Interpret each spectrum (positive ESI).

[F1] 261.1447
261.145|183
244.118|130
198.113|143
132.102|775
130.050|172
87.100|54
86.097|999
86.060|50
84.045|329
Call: [M+H]+, C11H20N2O5, CC(C)CC(N=C(O)CCC(N)C(=O)O)C(=O)O, gamma-Glutamylleucine [level 2] Isomers are not excluded. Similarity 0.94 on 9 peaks. tR 1.1 min.
Peak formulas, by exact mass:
261.145 precursor
244.118 C11H18NO5+ loss of NH3
198.113 C10H16NO3+ loss of CH5NO2
132.102 C6H14NO2+
130.050 C5H8NO3+
86.097 C5H12N+
86.060 C4H8NO+
84.045 C4H6NO+

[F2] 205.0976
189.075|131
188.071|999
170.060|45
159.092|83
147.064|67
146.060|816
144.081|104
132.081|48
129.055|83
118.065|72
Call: Tryptophan, C11H12N2O2, [M+H]+, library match (level 2). SMILES c1(CC(N)C(=O)O)c[nH]c2ccccc12 The spectrum does not separate it from O=C(O)CNCc1c[nH]c2ccccc12. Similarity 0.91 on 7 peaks. tR 1.1 min.
Peak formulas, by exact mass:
188.071 C11H10NO2+ loss of NH3
170.060 C11H8NO+ loss of H2O + NH3
159.092 C10H11N2+ loss of CH2O2
146.060 C9H8NO+ loss of C2H5NO
144.081 C10H10N+ loss of CH3NO2
132.081 C9H10N+ loss of C2H3NO2
118.065 C8H8N+ loss of C3H5NO2

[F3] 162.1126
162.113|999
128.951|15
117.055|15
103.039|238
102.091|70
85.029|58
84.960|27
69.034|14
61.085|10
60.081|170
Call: The ion is C7H16NO3+. tR 0.4 min.
Peak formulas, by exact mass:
162.113 precursor
117.055 C5H9O3+ loss of C2H7N
103.039 C4H7O3+ loss of C3H9N
102.091 C5H12NO+ loss of C2H4O2
85.029 C4H5O2+ loss of C3H11NO
69.034 C4H5O+ loss of C3H11NO2
60.081 C3H10N+

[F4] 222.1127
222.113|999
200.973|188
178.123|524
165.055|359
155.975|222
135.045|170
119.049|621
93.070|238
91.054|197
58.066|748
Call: The ion is C12H16NO3+. tR 0.8 min.
Peak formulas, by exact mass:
222.113 precursor
178.123 C11H16NO+ loss of CO2
165.055 C9H9O3+ loss of C3H7N
135.045 C8H7O2+ loss of C4H9NO
119.049 C8H7O+
93.070 C7H9+
91.054 C7H7+
58.066 C3H8N+

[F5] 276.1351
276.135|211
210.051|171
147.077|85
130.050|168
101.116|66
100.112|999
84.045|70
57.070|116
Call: Formula C14H17N3O3 ([M+H]+), rings plus double bonds: 8. No structure assigned. tR 0.5 min.
Peak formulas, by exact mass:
276.135 precursor
147.077 C5H11N2O3+
130.050 C5H8NO3+
100.112 C6H14N+
84.045 C4H6NO+
57.070 C4H9+

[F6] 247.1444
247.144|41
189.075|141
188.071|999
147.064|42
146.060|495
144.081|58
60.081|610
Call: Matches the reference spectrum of Hypaphorine. Formula C14H18N2O2, ion [M+H]+, structure [nH]1cc(CC(C(=O)[O-])[N+](C)(C)C)c2ccccc12. tR 1.4 min.
Peak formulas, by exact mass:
247.144 precursor
188.071 C11H10NO2+ loss of C3H9N
146.060 C9H8NO+
144.081 C10H10N+
60.081 C3H10N+ protonated trimethylamine

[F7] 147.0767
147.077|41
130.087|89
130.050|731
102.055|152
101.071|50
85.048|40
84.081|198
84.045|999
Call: Level 2: Glutamine | C5H10N2O3 | [M+H]+ | N=C(O)CCC(N)C(=O)O. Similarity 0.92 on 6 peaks. tR 0.4 min.
Peak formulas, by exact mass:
147.077 precursor
130.050 C5H8NO3+ loss of NH3
102.055 C4H8NO2+ loss of CH3NO
101.071 C4H9N2O+ loss of CH2O2
84.045 C4H6NO+ loss of CH5NO2

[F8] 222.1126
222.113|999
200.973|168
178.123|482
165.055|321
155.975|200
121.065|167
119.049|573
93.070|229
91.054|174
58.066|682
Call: The ion is C12H16NO3+. tR 1.1 min.
Peak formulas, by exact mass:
222.113 precursor
178.123 C11H16NO+ loss of CO2
165.055 C9H9O3+ loss of C3H7N
121.065 C8H9O+
119.049 C8H7O+
93.070 C7H9+
91.054 C7H7+
58.066 C3H8N+

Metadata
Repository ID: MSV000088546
